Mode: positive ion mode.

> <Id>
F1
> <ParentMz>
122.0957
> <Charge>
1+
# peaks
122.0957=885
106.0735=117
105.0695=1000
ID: The ion is C8H12N+. Eluted at 0.8 min.
Peaks:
  122.0957 precursor
  105.0695 C8H9+ (NH3 lost)

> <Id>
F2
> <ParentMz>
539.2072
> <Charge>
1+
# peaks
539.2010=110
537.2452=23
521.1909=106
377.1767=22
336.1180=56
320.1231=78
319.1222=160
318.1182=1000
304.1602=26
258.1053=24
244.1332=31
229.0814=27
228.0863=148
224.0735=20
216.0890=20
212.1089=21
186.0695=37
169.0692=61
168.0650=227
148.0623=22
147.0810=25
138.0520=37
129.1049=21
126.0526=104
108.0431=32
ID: Likely formula C21H34N2O14 ([M+H]+, ion C21H35N2O14+). Class: Organooxygen compounds. Eluted at 1.3 min.
Peaks:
  521.1909 C21H33N2O13+ (H2O lost)
  318.1182 C13H20NO8+
  228.0863 C10H14NO5+
  168.0650 C8H10NO3+
Chance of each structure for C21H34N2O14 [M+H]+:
  0.06 CC(=O)NC1C(O)OC(CO)C(OC2OC(COC(C)=O)C(O)C(OC(C)C(=O)O)C2NC(C)=O)C1O (in silico)
  0.04 (DAG)(NAM)-None, CC(=O)NC1C(OC2C(CO)OC(O)C(NC(C)=O)C2OC(C)C(=O)O)OC(COC(C)=O)C(O)C1O
  0.04 (NAG)(DAM)-None, CC(=O)NC1C(OC2C(COC(C)=O)OC(O)C(NC(C)=O)C2OC(C)C(=O)O)OC(CO)C(O)C1O
  0.86 something else

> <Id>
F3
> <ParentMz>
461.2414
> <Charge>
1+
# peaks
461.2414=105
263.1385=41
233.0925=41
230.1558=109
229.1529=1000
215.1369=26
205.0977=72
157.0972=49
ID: Likely formula C20H36N4O6S ([M+H]+, ion C20H37N4O6S+). Class: Carboxylic acids and derivatives. Eluted at 2.6 min.
Peaks:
  461.2414 precursor
  263.1385 C14H19N2O3+ (C6H18N2O3S lost)
  229.1529 C11H21N2O3+
  205.0977 C11H13N2O2+
  157.0972 C7H13N2O2+
Chance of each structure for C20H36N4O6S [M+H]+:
  0.13 CCC(C)C(NC(=O)C1CCCN1C(=O)C(CCSC)NC(=O)C(N)C(C)O)C(=O)O (in silico)
  0.06 CSCCC(NC(=O)C(N)C(C)O)C(=O)N1CCCC1C(=O)NC(CC(C)C)C(=O)O (in silico)
  0.81 something else

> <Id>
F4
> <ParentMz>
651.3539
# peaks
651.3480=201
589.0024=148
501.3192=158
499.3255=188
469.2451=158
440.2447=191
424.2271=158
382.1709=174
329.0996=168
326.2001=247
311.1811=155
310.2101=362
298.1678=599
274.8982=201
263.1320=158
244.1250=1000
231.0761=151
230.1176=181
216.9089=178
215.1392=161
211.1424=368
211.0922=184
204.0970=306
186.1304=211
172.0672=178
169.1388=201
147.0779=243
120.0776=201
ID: Unknown. Eluted at 4.8 min.

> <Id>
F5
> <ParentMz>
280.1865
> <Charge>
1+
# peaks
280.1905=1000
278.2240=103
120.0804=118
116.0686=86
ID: Likely formula C14H27NO3 ([M+Na]+, ion C14H27NNaO3+). Class: Carboxylic acids and derivatives. Another ion of the same compound would help confirm this. Eluted at 5.0 min.
Peaks:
  280.1905 precursor
  120.0804 C8H10N+ (C6H17NaO3 lost)
  116.0686 C5H10NO2+ (C9H17NaO lost)

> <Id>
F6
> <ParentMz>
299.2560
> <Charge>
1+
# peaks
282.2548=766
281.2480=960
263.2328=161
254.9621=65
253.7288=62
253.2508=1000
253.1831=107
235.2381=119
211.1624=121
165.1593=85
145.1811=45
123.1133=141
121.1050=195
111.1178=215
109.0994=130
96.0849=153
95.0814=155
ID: Likely formula C18H34O3 ([M+H]+, ion C18H35O3+). Eluted at 7.1 min.
Peaks:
  281.2480 C18H33O2+ (H2O lost)
  253.2508 C17H33O+ (CH2O2 lost)
  111.1178 C8H15+ (C10H20O3 lost)
  109.0994 C8H13+ (C10H22O3 lost)

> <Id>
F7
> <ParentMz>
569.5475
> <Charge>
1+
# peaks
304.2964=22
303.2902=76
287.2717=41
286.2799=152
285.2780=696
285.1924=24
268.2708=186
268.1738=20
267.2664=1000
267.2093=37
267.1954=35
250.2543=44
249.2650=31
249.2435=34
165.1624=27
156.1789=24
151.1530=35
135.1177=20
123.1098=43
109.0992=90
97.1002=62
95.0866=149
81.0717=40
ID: The ion is C36H73O4+. Eluted at 8.2 min.
Peaks:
  303.2902 C18H39O3+
  287.2717 C21H35+
  285.2780 C18H37O2+
  267.2664 C18H35O+
  109.0992 C8H13+
  97.1002 C7H13+
  95.0866 C7H11+

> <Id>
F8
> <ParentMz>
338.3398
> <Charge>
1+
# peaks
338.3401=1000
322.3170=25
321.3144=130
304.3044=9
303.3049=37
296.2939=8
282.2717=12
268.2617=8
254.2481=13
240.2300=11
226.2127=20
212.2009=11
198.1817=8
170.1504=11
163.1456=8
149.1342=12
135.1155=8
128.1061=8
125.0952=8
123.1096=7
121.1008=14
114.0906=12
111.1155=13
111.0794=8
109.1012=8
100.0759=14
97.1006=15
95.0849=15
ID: Likely formula C22H43NO ([M+H]+, ion C22H44NO+). Class: Fatty Acyls. Eluted at 8.4 min.
Peaks:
  338.3401 precursor
  321.3144 C22H41O+ (NH3 lost)
  303.3049 C22H39+ (H2O + NH3 lost)
  296.2939 C19H38NO+ (C3H6 lost)
  268.2617 C17H34NO+ (C5H10 lost)
  254.2481 C16H32NO+ (C6H12 lost)
  240.2300 C15H30NO+ (C7H14 lost)
  212.2009 C13H26NO+ (C9H18 lost)
  135.1155 C10H15+
  128.1061 C7H14NO+
  125.0952 C8H13O+
  121.1008 C9H13+
  114.0906 C6H12NO+
  111.1155 C8H15+
  111.0794 C7H11O+
  109.1012 C8H13+
  100.0759 C5H10NO+
  97.1006 C7H13+
  95.0849 C7H11+

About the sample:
Source: Staphylococcus epidermidis
Instrument: maXis
Sample metadata: medium: Tryptic Soy Broth; extract: methanol; material: bacterial culture supernatant extract; setting: healthy human skin isolate
Dataset: Staphylococcus healthy skin isolates
MassIVE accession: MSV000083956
